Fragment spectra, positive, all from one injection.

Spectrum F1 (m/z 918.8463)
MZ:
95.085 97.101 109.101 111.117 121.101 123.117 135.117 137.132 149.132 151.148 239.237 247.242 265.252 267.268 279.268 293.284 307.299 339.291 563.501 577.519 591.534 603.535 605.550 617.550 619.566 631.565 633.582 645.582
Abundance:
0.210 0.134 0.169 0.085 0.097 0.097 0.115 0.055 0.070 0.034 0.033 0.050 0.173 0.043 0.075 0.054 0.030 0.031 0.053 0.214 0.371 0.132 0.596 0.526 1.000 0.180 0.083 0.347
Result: triacylglycerol; TG 55:2; C58H108O6; [M+NH4]+. Retention time: 4331 s.
Assigned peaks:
- 645.582 C42H77O4+
- 633.582 C41H77O4+
- 631.565 C41H75O4+
- 619.566 C40H75O4+
- 617.550 C40H73O4+
- 605.550 C39H73O4+
- 603.535 C39H71O4+
- 591.534 C38H71O4+
- 577.519 C37H69O4+
- 563.501 C36H67O4+
- 293.284 C20H37O+
- 279.268 C19H35O+
- 267.268 C18H35O+
- 265.252 C18H33O+
- 247.242 C18H31+
- 149.132 C11H17+
- 137.132 C10H17+
- 135.117 C10H15+
- 123.117 C9H15+
- 121.101 C9H13+
- 111.117 C8H15+
- 109.101 C8H13+
- 97.101 C7H13+
- 95.085 C7H11+

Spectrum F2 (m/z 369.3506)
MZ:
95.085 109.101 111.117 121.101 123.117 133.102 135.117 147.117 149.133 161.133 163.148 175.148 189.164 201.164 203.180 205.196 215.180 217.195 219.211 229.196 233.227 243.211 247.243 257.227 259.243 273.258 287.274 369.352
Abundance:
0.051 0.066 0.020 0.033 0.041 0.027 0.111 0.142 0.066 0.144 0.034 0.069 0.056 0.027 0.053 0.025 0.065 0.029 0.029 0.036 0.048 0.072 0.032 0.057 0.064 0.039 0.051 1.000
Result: The ion is C27H45+. Likely class: Steroids and steroid derivatives. Confidence 1.00. Retention time: 4390 s.
Assigned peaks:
- 369.352 C27H45+ precursor
- 287.274 C21H35+ loss of C6H10
- 273.258 C20H33+ loss of C7H12
- 259.243 C19H31+
- 257.227 C19H29+
- 247.243 C18H31+
- 243.211 C18H27+
- 233.227 C17H29+
- 229.196 C17H25+
- 219.211 C16H27+
- 217.195 C16H25+
- 215.180 C16H23+
- 205.196 C15H25+
- 203.180 C15H23+
- 201.164 C15H21+
- 189.164 C14H21+
- 175.148 C13H19+
- 163.148 C12H19+
- 161.133 C12H17+
- 149.133 C11H17+
- 147.117 C11H15+
- 135.117 C10H15+
- 133.102 C10H13+
- 123.117 C9H15+
- 121.101 C9H13+
- 111.117 C8H15+
- 109.101 C8H13+
- 95.085 C7H11+

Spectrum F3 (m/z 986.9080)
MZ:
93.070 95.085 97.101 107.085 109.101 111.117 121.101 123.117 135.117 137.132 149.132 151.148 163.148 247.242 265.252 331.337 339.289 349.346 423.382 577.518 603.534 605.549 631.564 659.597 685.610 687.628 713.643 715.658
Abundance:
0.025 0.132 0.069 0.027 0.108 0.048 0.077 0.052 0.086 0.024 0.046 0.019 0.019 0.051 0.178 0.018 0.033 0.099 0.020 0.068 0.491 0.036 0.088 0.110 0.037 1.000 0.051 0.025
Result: Level 3: TG 60:3 | C63H116O6 | [M+NH4]+. Retention time: 4382 s.
Assigned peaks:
- 713.643 C47H85O4+
- 687.628 C45H83O4+
- 659.597 C43H79O4+
- 631.564 C41H75O4+
- 603.534 C39H71O4+
- 577.518 C37H69O4+
- 349.346 C24H45O+
- 265.252 C18H33O+
- 247.242 C18H31+
- 149.132 C11H17+
- 135.117 C10H15+
- 123.117 C9H15+
- 121.101 C9H13+
- 111.117 C8H15+
- 109.101 C8H13+
- 97.101 C7H13+
- 95.085 C7H11+

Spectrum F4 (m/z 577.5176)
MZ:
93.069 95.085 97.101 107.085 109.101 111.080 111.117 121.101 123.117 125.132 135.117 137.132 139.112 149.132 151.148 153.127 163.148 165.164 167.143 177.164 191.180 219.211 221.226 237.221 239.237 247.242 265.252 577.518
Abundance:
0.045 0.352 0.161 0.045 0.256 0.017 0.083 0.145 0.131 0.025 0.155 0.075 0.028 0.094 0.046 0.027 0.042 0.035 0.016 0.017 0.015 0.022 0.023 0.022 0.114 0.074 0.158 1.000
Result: The ion is C37H69O4+. Likely class: Glycerolipids. Confidence 1.00. Retention time: 4297 s.
Assigned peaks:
- 577.518 C37H69O4+ precursor
- 265.252 C18H33O+
- 247.242 C18H31+
- 239.237 C16H31O+
- 237.221 C16H29O+
- 221.226 C16H29+
- 219.211 C16H27+
- 191.180 C14H23+
- 177.164 C13H21+
- 167.143 C11H19O+
- 165.164 C12H21+
- 163.148 C12H19+
- 153.127 C10H17O+
- 151.148 C11H19+
- 149.132 C11H17+
- 139.112 C9H15O+
- 137.132 C10H17+
- 135.117 C10H15+
- 125.132 C9H17+
- 123.117 C9H15+
- 121.101 C9H13+
- 111.117 C8H15+
- 111.080 C7H11O+
- 109.101 C8H13+
- 107.085 C8H11+
- 97.101 C7H13+
- 95.085 C7H11+
- 93.069 C7H9+

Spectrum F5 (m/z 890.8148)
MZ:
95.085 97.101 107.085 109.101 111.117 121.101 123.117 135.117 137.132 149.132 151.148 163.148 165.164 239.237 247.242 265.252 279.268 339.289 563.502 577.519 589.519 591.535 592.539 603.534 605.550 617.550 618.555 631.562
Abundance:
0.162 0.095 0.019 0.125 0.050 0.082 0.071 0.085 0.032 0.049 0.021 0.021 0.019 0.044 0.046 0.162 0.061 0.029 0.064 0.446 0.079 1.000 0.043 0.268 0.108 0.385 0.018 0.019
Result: Level 3: TG 53:2 | C56H104O6 | [M+NH4]+. Only the total of carbons and double bonds is known. Retention time: 4291 s.
Assigned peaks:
- 617.550 C40H73O4+
- 605.550 C39H73O4+
- 603.534 C39H71O4+
- 591.535 C38H71O4+
- 589.519 C38H69O4+
- 577.519 C37H69O4+
- 563.502 C36H67O4+
- 279.268 C19H35O+
- 265.252 C18H33O+
- 247.242 C18H31+
- 239.237 C16H31O+
- 149.132 C11H17+
- 135.117 C10H15+
- 123.117 C9H15+
- 121.101 C9H13+
- 111.117 C8H15+
- 109.101 C8H13+
- 97.101 C7H13+
- 95.085 C7H11+

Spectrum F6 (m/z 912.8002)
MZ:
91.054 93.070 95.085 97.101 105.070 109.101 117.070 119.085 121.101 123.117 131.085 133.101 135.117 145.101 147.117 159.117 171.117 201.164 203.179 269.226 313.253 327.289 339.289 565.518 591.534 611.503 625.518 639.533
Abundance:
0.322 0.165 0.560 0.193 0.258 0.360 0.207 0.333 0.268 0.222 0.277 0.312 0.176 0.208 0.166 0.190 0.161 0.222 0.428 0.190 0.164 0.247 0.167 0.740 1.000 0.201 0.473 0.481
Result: triacylglycerol; TG 55:5; C58H102O6; [M+NH4]+. Sum composition; the individual chains are not resolved. Retention time: 4253 s.
Assigned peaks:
- 639.533 C42H71O4+
- 625.518 C41H69O4+
- 611.503 C40H67O4+
- 591.534 C38H71O4+
- 565.518 C36H69O4+
- 339.289 C21H39O3+
- 327.289 C20H39O3+
- 313.253 C22H33O+
- 269.226 C20H29+
- 203.179 C15H23+
- 201.164 C15H21+
- 171.117 C13H15+
- 159.117 C12H15+
- 147.117 C11H15+
- 145.101 C11H13+
- 135.117 C10H15+
- 133.101 C10H13+
- 131.085 C10H11+
- 123.117 C9H15+
- 121.101 C9H13+
- 119.085 C9H11+
- 117.070 C9H9+
- 109.101 C8H13+
- 105.070 C8H9+
- 97.101 C7H13+
- 95.085 C7H11+
- 93.070 C7H9+
- 91.054 C7H7+

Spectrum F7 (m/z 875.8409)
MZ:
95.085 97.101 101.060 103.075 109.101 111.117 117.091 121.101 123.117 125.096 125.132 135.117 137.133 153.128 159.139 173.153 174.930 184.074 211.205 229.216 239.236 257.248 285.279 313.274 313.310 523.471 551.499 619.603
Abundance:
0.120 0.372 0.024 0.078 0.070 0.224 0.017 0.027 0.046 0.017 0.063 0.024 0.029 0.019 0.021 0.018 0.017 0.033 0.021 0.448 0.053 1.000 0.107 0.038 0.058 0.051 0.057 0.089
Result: C57H111O5+; most likely C57H110O5 as [M+H]+. No structure assigned. Likely class: Glycerolipids. Confidence 0.93. Retention time: 4414 s.
Assigned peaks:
- 619.603 C41H79O3+
- 523.471 C33H63O4+
- 313.310 C20H41O2+
- 285.279 C18H37O2+
- 257.248 C16H33O2+
- 239.236 C16H31O+
- 229.216 C14H29O2+
- 125.132 C9H17+
- 123.117 C9H15+
- 111.117 C8H15+
- 109.101 C8H13+
- 103.075 C5H11O2+
- 97.101 C7H13+
- 95.085 C7H11+

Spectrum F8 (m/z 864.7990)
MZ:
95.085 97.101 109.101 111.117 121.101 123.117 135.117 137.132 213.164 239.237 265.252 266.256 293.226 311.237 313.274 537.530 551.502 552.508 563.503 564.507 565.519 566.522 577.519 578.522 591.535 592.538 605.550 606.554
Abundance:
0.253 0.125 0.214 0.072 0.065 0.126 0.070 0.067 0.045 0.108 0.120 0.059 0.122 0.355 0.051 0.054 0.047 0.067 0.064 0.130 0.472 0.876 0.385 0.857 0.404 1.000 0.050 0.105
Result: [M+NH4]+ of TG 51:1, C54H102O6 (rule-based lipid annotation). Only the total of carbons and double bonds is known. Retention time: 4285 s.
Assigned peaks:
- 605.550 C39H73O4+
- 591.535 C38H71O4+
- 577.519 C37H69O4+
- 565.519 C36H69O4+
- 563.503 C36H67O4+
- 551.502 C35H67O4+
- 313.274 C19H37O3+
- 311.237 C22H31O+
- 293.226 C22H29+
- 265.252 C18H33O+
- 239.237 C16H31O+
- 213.164 C16H21+
- 137.132 C10H17+
- 135.117 C10H15+
- 123.117 C9H15+
- 121.101 C9H13+
- 111.117 C8H15+
- 109.101 C8H13+
- 97.101 C7H13+
- 95.085 C7H11+

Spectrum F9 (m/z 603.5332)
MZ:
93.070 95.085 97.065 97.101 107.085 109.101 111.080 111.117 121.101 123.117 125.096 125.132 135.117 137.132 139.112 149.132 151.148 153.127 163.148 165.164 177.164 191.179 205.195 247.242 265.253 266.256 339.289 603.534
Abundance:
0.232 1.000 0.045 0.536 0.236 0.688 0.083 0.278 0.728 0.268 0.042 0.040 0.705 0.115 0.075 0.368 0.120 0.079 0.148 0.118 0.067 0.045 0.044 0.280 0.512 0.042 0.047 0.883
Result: The ion is C39H71O4+. Likely class: Glycerolipids. Confidence 1.00. Retention time: 4314 s.
Assigned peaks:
- 603.534 C39H71O4+ precursor
- 339.289 C21H39O3+
- 265.253 C18H33O+
- 247.242 C18H31+
- 205.195 C15H25+
- 191.179 C14H23+
- 177.164 C13H21+
- 165.164 C12H21+
- 163.148 C12H19+
- 153.127 C10H17O+
- 151.148 C11H19+
- 149.132 C11H17+
- 139.112 C9H15O+
- 137.132 C10H17+
- 135.117 C10H15+
- 125.096 C8H13O+
- 123.117 C9H15+
- 121.101 C9H13+
- 111.117 C8H15+
- 111.080 C7H11O+
- 109.101 C8H13+
- 107.085 C8H11+
- 97.101 C7H13+
- 97.065 C6H9O+
- 95.085 C7H11+
- 93.070 C7H9+

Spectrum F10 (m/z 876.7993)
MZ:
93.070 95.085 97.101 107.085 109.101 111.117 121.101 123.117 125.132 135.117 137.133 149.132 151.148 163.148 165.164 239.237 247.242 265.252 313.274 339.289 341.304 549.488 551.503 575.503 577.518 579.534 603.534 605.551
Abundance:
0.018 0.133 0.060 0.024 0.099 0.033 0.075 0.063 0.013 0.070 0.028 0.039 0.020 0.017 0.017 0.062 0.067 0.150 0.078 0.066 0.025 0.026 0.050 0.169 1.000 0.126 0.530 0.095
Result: [M+NH4]+ of TG 52:2, C55H102O6 (rule-based lipid annotation). Sum composition; the individual chains are not resolved. Retention time: 4291 s.
Assigned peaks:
- 605.551 C39H73O4+
- 603.534 C39H71O4+
- 579.534 C37H71O4+
- 577.518 C37H69O4+
- 575.503 C37H67O4+
- 551.503 C35H67O4+
- 339.289 C21H39O3+
- 313.274 C19H37O3+
- 265.252 C18H33O+
- 247.242 C18H31+
- 239.237 C16H31O+
- 135.117 C10H15+
- 123.117 C9H15+
- 121.101 C9H13+
- 109.101 C8H13+
- 97.101 C7H13+
- 95.085 C7H11+

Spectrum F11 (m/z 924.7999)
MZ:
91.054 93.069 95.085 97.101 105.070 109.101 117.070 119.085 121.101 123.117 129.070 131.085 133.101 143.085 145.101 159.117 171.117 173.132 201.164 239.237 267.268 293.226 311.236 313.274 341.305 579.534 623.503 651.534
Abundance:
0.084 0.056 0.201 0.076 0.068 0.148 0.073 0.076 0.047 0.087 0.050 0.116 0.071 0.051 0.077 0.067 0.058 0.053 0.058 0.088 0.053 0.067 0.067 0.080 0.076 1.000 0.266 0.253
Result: Level 3: TG 56:6 | C59H102O6 | [M+NH4]+. Retention time: 4255 s.
Assigned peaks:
- 651.534 C43H71O4+
- 623.503 C41H67O4+
- 579.534 C37H71O4+
- 341.305 C21H41O3+
- 313.274 C19H37O3+
- 311.236 C22H31O+
- 293.226 C22H29+
- 267.268 C18H35O+
- 239.237 C16H31O+
- 201.164 C15H21+
- 173.132 C13H17+
- 171.117 C13H15+
- 159.117 C12H15+
- 145.101 C11H13+
- 143.085 C11H11+
- 133.101 C10H13+
- 131.085 C10H11+
- 129.070 C10H9+
- 123.117 C9H15+
- 121.101 C9H13+
- 119.085 C9H11+
- 117.070 C9H9+
- 109.101 C8H13+
- 105.070 C8H9+
- 97.101 C7H13+
- 95.085 C7H11+
- 93.069 C7H9+
- 91.054 C7H7+

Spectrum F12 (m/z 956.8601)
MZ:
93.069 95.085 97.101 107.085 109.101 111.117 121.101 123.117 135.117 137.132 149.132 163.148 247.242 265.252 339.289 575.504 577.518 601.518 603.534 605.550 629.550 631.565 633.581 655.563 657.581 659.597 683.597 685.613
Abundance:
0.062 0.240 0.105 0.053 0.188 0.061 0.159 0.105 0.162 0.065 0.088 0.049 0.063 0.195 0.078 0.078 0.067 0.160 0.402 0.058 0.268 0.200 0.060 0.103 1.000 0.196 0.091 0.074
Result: Lipid: TG 58:4 (C61H110O6, [M+NH4]+). Only the total of carbons and double bonds is known. Retention time: 4322 s.
Assigned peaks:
- 685.613 C45H81O4+
- 683.597 C45H79O4+
- 659.597 C43H79O4+
- 657.581 C43H77O4+
- 655.563 C43H75O4+
- 633.581 C41H77O4+
- 631.565 C41H75O4+
- 629.550 C41H73O4+
- 605.550 C39H73O4+
- 603.534 C39H71O4+
- 601.518 C39H69O4+
- 577.518 C37H69O4+
- 575.504 C37H67O4+
- 339.289 C21H39O3+
- 265.252 C18H33O+
- 247.242 C18H31+
- 163.148 C12H19+
- 149.132 C11H17+
- 137.132 C10H17+
- 135.117 C10H15+
- 123.117 C9H15+
- 121.101 C9H13+
- 111.117 C8H15+
- 109.101 C8H13+
- 107.085 C8H11+
- 97.101 C7H13+
- 95.085 C7H11+
- 93.069 C7H9+

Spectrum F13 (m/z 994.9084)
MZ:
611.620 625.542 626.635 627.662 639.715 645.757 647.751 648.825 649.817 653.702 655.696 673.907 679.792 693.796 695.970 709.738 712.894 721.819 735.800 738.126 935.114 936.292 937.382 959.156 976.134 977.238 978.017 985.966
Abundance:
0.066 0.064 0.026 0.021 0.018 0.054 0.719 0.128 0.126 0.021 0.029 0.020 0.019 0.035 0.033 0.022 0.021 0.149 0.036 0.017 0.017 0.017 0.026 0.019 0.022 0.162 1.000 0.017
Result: Unassigned. Retention time: 4402 s.

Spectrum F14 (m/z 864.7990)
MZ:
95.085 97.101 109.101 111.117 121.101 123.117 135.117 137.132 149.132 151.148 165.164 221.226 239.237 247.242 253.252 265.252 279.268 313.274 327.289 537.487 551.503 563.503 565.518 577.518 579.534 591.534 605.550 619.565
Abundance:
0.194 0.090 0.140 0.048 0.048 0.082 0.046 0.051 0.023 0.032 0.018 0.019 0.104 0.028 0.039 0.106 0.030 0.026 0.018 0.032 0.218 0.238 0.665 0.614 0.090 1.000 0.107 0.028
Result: triacylglycerol; TG 51:1; C54H102O6; [M+NH4]+. Sum composition; the individual chains are not resolved. Retention time: 4290 s.
Assigned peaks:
- 605.550 C39H73O4+
- 591.534 C38H71O4+
- 579.534 C37H71O4+
- 577.518 C37H69O4+
- 565.518 C36H69O4+
- 563.503 C36H67O4+
- 551.503 C35H67O4+
- 265.252 C18H33O+
- 239.237 C16H31O+
- 137.132 C10H17+
- 135.117 C10H15+
- 123.117 C9H15+
- 121.101 C9H13+
- 111.117 C8H15+
- 109.101 C8H13+
- 97.101 C7H13+
- 95.085 C7H11+

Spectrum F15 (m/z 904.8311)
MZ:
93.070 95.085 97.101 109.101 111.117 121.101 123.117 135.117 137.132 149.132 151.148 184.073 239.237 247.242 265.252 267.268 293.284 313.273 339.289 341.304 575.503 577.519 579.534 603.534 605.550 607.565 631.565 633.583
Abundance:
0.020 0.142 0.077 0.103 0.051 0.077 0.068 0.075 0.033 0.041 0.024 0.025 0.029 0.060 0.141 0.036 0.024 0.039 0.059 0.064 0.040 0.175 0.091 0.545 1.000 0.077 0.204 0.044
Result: Lipid: TG 54:2 (C57H106O6, [M+NH4]+). Retention time: 4332 s.
Assigned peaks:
- 633.583 C41H77O4+
- 631.565 C41H75O4+
- 607.565 C39H75O4+
- 605.550 C39H73O4+
- 603.534 C39H71O4+
- 579.534 C37H71O4+
- 577.519 C37H69O4+
- 341.304 C21H41O3+
- 339.289 C21H39O3+
- 265.252 C18H33O+
- 247.242 C18H31+
- 149.132 C11H17+
- 135.117 C10H15+
- 123.117 C9H15+
- 121.101 C9H13+
- 111.117 C8H15+
- 109.101 C8H13+
- 97.101 C7H13+
- 95.085 C7H11+

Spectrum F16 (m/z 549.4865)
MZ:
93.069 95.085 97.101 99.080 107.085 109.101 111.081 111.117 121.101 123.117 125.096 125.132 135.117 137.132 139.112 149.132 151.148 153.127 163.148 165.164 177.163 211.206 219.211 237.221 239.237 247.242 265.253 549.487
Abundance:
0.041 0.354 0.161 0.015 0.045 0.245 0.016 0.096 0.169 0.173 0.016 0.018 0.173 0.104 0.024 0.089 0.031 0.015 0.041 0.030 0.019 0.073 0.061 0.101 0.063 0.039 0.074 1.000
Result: The ion is C35H65O4+. Likely class: Glycerolipids. Confidence 0.99. Retention time: 4303 s.
Assigned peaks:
- 549.487 C35H65O4+ precursor
- 265.253 C18H33O+
- 247.242 C18H31+
- 239.237 C16H31O+
- 237.221 C16H29O+
- 219.211 C16H27+
- 211.206 C14H27O+
- 177.163 C13H21+
- 165.164 C12H21+
- 163.148 C12H19+
- 153.127 C10H17O+
- 151.148 C11H19+
- 149.132 C11H17+
- 139.112 C9H15O+
- 137.132 C10H17+
- 135.117 C10H15+
- 125.132 C9H17+
- 125.096 C8H13O+
- 123.117 C9H15+
- 121.101 C9H13+
- 111.117 C8H15+
- 111.081 C7H11O+
- 109.101 C8H13+
- 107.085 C8H11+
- 99.080 C6H11O+
- 97.101 C7H13+
- 95.085 C7H11+
- 93.069 C7H9+

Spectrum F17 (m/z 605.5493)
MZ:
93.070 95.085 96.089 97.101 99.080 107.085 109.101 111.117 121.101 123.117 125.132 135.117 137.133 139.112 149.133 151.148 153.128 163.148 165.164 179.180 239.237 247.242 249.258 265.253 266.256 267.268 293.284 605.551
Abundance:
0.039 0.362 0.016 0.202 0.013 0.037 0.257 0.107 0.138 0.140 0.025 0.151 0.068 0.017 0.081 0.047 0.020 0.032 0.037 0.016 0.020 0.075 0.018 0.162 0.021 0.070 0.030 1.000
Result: The ion is C39H73O4+. Likely class: Glycerolipids. Confidence 0.96. Retention time: 4351 s.
Assigned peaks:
- 605.551 C39H73O4+ precursor
- 293.284 C20H37O+
- 267.268 C18H35O+
- 265.253 C18H33O+
- 249.258 C18H33+
- 247.242 C18H31+
- 239.237 C16H31O+
- 179.180 C13H23+
- 165.164 C12H21+
- 163.148 C12H19+
- 153.128 C10H17O+
- 151.148 C11H19+
- 149.133 C11H17+
- 139.112 C9H15O+
- 137.133 C10H17+
- 135.117 C10H15+
- 125.132 C9H17+
- 123.117 C9H15+
- 121.101 C9H13+
- 111.117 C8H15+
- 109.101 C8H13+
- 107.085 C8H11+
- 97.101 C7H13+
- 95.085 C7H11+
- 93.070 C7H9+

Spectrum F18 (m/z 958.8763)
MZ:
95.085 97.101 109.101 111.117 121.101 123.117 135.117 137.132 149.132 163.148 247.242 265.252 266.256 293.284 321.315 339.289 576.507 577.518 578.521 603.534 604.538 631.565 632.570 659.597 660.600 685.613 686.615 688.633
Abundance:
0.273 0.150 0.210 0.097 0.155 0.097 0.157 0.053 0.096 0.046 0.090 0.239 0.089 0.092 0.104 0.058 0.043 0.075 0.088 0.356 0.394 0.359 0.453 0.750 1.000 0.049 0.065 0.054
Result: Lipid: TG 58:3 (C61H112O6, [M+NH4]+). Sum composition; the individual chains are not resolved. Retention time: 4346 s.
Assigned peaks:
- 685.613 C45H81O4+
- 659.597 C43H79O4+
- 631.565 C41H75O4+
- 603.534 C39H71O4+
- 577.518 C37H69O4+
- 339.289 C21H39O3+
- 321.315 C22H41O+
- 293.284 C20H37O+
- 265.252 C18H33O+
- 247.242 C18H31+
- 163.148 C12H19+
- 149.132 C11H17+
- 137.132 C10H17+
- 135.117 C10H15+
- 123.117 C9H15+
- 121.101 C9H13+
- 111.117 C8H15+
- 109.101 C8H13+
- 97.101 C7H13+
- 95.085 C7H11+

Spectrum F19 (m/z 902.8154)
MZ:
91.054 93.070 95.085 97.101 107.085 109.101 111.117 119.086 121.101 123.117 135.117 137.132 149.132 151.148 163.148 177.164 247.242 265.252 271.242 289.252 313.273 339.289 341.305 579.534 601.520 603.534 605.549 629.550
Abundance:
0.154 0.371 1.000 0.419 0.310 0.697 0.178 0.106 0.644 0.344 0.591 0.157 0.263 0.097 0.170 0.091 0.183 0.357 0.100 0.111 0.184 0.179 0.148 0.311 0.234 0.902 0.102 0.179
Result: [M+NH4]+ of TG 54:3, C57H104O6 (rule-based lipid annotation). Retention time: 4301 s.
Assigned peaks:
- 629.550 C41H73O4+
- 605.549 C39H73O4+
- 603.534 C39H71O4+
- 601.520 C39H69O4+
- 579.534 C37H71O4+
- 341.305 C21H41O3+
- 339.289 C21H39O3+
- 313.273 C19H37O3+
- 289.252 C20H33O+
- 271.242 C20H31+
- 265.252 C18H33O+
- 247.242 C18H31+
- 177.164 C13H21+
- 163.148 C12H19+
- 151.148 C11H19+
- 149.132 C11H17+
- 137.132 C10H17+
- 135.117 C10H15+
- 123.117 C9H15+
- 121.101 C9H13+
- 119.086 C9H11+
- 111.117 C8H15+
- 109.101 C8H13+
- 107.085 C8H11+
- 97.101 C7H13+
- 95.085 C7H11+
- 93.070 C7H9+
- 91.054 C7H7+

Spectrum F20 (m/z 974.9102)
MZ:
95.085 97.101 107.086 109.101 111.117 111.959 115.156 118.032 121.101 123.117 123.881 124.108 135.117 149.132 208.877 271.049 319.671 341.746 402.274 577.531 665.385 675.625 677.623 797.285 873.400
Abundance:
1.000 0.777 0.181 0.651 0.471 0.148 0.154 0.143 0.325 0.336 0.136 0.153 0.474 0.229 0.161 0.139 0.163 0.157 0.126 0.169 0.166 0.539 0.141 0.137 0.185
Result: Tentative composition C62H120NO6+. Retention time: 4403 s.
Assigned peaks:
- 675.625 C44H83O4+
- 149.132 C11H17+
- 135.117 C10H15+
- 123.117 C9H15+
- 121.101 C9H13+
- 111.117 C8H15+
- 109.101 C8H13+
- 107.086 C8H11+
- 97.101 C7H13+
- 95.085 C7H11+

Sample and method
Sample origin: Homo sapiens
MS platform: LTQ Orbitrap Velos
Preparation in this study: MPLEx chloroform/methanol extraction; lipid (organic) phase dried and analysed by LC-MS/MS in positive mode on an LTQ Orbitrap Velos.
Material: Calu-3 2B4 cells
Treatment: mock infection
Method: lipidomics, positive mode
Time: 24 hours
Project: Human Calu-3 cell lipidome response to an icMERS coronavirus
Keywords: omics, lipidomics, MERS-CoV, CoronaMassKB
